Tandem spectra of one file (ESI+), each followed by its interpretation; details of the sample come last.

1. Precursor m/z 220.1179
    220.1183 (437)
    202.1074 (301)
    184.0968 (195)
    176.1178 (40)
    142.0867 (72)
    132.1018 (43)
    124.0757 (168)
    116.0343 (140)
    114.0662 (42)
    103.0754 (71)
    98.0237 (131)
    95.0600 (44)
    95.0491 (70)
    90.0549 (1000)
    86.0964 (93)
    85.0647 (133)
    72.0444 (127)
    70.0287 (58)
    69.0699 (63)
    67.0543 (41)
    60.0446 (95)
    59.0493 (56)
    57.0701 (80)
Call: The precursor loses H2O (water) to 202.1074, H4O2 (two waters) to 184.0968. [M+H]+, C9H17NO5, CC(C)(CO)C(O)C(=O)NCCC(=O)O, pantothenic acid [level 2]. RT 1.6 min.

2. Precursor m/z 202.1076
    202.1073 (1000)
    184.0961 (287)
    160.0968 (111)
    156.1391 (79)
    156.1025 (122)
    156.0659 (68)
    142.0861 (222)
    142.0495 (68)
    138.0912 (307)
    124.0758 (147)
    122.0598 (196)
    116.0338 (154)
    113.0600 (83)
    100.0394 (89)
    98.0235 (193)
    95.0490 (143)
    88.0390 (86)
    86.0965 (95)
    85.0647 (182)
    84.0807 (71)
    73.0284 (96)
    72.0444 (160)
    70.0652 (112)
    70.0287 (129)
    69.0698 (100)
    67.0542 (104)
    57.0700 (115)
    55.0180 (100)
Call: Fragments: 184.0961 C9H14NO3+, 138.0912 C8H12NO+. The ion is C9H16NO4+. RT 1.9 min.

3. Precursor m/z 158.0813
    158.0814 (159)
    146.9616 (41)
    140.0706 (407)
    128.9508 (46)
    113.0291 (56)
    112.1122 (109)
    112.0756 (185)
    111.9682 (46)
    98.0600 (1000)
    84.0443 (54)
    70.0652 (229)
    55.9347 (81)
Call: Main product ions: 140.0706 C7H10NO2+, 112.0756 C6H10NO+, 98.0600 C5H8NO+, 84.0443 C4H6NO+, 70.0652 C4H8N+. Likely formula C7H11NO3 ([M+H]+, ion C7H12NO3+). RT 2.0 min.

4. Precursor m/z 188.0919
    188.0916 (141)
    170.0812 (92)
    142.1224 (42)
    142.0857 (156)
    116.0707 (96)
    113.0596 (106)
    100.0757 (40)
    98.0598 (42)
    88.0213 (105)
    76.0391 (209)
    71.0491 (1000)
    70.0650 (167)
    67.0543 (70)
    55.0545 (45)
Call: Fragment formulas: 142.0857 C7H12NO2+, 116.0707 C5H10NO2+, 113.0596 C6H9O2+, 76.0391 C2H6NO2+, 71.0491 C4H7O+, 70.0650 C4H8N+. The ion is C8H14NO4+. RT 2.0 min.

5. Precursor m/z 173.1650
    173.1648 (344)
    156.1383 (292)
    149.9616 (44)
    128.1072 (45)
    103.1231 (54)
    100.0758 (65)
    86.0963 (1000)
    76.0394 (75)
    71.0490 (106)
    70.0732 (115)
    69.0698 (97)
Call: Fragments: 156.1383 C9H18NO+, 103.1231 C5H15N2+, 100.0758 C5H10NO+, 86.0963 C5H12N+, 71.0490 C4H7O+, 69.0698 C5H9+. Likely formula C9H20N2O ([M+H]+, ion C9H21N2O+). RT 1.7 min.
Possible structures for C9H20N2O [M+H]+ (probability): N-(5-aminopentyl)butanamide, CCCC(=O)NCCCCCN (in silico) 0.11; N-(5-aminopentyl)-2-methylpropanamide, CC(C)C(=O)NCCCCCN 0.05; other 0.84

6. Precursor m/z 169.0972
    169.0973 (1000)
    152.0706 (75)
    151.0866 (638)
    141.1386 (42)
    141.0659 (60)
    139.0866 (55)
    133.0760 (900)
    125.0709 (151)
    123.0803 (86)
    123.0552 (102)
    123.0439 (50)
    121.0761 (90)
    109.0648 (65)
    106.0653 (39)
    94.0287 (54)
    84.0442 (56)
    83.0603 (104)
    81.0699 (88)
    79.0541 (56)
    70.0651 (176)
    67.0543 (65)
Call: Fragment formulas: 151.0866 C8H11N2O+, 133.0760 C8H9N2+, 125.0709 C6H9N2O+, 123.0552 C6H7N2O+, 83.0603 C4H7N2+, 70.0651 C4H8N+. The ion is C8H13N2O2+. RT 1.7 min.

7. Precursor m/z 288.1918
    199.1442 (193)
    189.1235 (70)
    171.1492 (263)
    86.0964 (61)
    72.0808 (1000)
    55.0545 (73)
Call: Main product ions: 199.1442 C10H19N2O2+, 171.1492 C9H19N2O+, 72.0808 C4H10N+. Likely formula C13H25N3O4 ([M+H]+, ion C13H26N3O4+). RT 1.9 min.
Possible structures for C13H25N3O4 [M+H]+ (probability): Val-Val-Ala, CC(NC(=O)C(NC(=O)C(N)C(C)C)C(C)C)C(=O)O 0.27; Val-Ala-Val, CC(NC(=O)C(N)C(C)C)C(=O)NC(C(=O)O)C(C)C 0.07; other 0.66

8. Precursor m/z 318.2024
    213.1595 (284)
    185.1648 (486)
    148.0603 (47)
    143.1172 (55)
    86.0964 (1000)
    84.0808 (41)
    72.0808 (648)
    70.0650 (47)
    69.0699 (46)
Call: Fragments: 86.0964 C5H12N+, 72.0808 C4H10N+. Likely formula C14H27N3O5 ([M+H]+, ion C14H28N3O5+). RT 1.9 min.
Possible structures for C14H27N3O5 [M+H]+ (probability): Val-Ile-Ser, CCC(C)C(NC(=O)C(N)C(C)C)C(=O)NC(CO)C(=O)O 0.13; Val-Leu-Ser, CC(C)CC(NC(=O)C(N)C(C)C)C(=O)NC(CO)C(=O)O 0.06; Ile-Val-Ser, CCC(C)C(N)C(=O)NC(C(=O)NC(CO)C(=O)O)C(C)C 0.06; Leu-Val-Ser, CC(C)CC(N)C(=O)NC(C(=O)NC(CO)C(=O)O)C(C)C 0.03; other 0.72

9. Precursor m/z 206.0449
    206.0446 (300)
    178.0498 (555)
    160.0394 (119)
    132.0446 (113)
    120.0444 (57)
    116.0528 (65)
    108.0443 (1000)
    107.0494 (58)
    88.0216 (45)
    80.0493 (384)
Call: Peaks explained: 178.0498 C9H8NO3+, 160.0394 C9H6NO2+, 108.0443 C6H6NO+. The ion is C10H8NO4+. RT 2.0 min.

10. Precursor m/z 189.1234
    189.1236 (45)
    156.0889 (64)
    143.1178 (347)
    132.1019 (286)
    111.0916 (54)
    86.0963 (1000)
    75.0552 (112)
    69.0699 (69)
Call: Assigned ions: 143.1178 C7H15N2O+, 132.1019 C6H14NO2+, 86.0963 C5H12N+, 75.0552 C2H7N2O+. Likely formula C8H16N2O3 ([M+H]+, ion C8H17N2O3+). Class: Carboxylic acids and derivatives. RT 1.7 min.
Possible structures for C8H16N2O3 [M+H]+ (probability): Gly-Ile, CCC(C)C(NC(=O)CN)C(=O)O 0.15; Gly-Leu, CC(C)CC(NC(=O)CN)C(=O)O 0.12; other 0.73

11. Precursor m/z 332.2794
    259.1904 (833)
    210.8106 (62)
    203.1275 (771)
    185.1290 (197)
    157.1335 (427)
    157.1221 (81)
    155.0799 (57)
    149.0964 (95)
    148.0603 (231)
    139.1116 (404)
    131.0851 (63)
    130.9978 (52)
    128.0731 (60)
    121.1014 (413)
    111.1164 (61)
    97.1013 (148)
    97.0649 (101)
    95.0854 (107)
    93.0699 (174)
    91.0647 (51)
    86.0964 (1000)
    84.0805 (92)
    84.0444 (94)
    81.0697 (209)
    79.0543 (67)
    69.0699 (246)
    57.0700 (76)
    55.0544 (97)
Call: Peaks explained: 259.1904 C14H27O4+, 203.1275 C10H19O4+. The ion is C18H38NO4+. RT 2.0 min.

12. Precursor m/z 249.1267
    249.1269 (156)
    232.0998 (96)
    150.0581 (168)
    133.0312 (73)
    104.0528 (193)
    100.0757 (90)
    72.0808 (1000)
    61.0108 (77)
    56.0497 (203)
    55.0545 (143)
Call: Fragments: 72.0808 C4H10N+, 56.0497 C3H6N+. C10H20N2O3S, [M+H]+: CSCCC(NC(=O)C(N)C(C)C)C(=O)O or an isomer (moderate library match). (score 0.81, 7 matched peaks). RT 1.9 min.

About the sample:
Source: Mus musculus
Instrument: Q Exactive
Study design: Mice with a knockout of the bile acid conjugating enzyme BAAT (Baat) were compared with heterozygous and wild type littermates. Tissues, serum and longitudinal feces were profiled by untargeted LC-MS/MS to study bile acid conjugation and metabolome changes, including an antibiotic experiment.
Run details: extract: 70% methanol; genotype: heterozygous Baat knockout; material: feces
Data set: BAAT knockout mouse metabolome
Keywords: Mouse, bile acid, BAAT
Repository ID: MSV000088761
